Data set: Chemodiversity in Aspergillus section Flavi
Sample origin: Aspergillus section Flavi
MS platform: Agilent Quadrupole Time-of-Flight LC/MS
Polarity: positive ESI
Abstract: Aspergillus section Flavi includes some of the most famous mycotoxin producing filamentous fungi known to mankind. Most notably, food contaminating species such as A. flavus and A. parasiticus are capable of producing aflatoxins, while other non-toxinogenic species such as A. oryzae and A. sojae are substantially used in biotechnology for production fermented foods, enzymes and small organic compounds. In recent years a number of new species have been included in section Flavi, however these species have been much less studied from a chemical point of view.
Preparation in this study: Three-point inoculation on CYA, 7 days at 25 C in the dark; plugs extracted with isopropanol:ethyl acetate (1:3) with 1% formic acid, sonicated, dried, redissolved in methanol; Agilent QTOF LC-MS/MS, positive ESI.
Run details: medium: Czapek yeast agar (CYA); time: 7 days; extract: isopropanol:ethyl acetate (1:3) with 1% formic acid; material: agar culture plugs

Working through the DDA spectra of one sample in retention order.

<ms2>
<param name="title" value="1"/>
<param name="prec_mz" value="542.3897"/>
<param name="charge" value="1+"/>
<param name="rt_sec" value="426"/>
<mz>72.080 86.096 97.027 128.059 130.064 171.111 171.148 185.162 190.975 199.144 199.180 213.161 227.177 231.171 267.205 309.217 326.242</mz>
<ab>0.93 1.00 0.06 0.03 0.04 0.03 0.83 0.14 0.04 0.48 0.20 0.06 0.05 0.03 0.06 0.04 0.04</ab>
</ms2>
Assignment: C27H52N5O6+; most likely C27H51N5O6 as [M+H]+. No structure assigned. Class: Carboxylic acids and derivatives. Confidence 0.97.
Peak assignments: 72.080 = C4H10N+ | 86.096 = C5H12N+ | 130.064 = C9H8N+ | 171.148 = C9H19N2O+ | 199.144 = C10H19N2O2+ | 199.180 = C11H23N2O+

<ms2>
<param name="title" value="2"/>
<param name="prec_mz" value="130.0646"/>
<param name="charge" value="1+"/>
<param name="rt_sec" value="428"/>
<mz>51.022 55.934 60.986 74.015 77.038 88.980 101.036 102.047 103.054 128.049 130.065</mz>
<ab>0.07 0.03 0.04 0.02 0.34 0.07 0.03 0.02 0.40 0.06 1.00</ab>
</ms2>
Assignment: Ion formula C9H8N+; adduct and structure open. Confidence 1.00.
Peak assignments: 51.022 = C4H3+ | 77.038 = C6H5+ | 103.054 = C8H7+ | 130.065 = C9H8N+ precursor

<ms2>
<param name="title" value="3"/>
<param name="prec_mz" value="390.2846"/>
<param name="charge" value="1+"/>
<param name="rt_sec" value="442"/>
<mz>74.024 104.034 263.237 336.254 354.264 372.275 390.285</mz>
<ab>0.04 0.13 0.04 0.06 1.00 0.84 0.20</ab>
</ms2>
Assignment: C20H40NO6+; most likely C20H39NO6 as [M+H]+. No structure assigned. Confidence 0.99.
Chance of each structure for C20H39NO6 [M+H]+: sphingofungin B, CCCCCCC(O)CCCCCCC=CC(O)C(O)C(O)C(N)C(=O)O (33%) | none of these (67%)
Peak assignments: 74.024 = C2H4NO2+ | 104.034 = C3H6NO3+ | 336.254 = C20H34NO3+ | 354.264 = C20H36NO4+ | 372.275 = C20H38NO5+ | 390.285 = C20H40NO6+ precursor
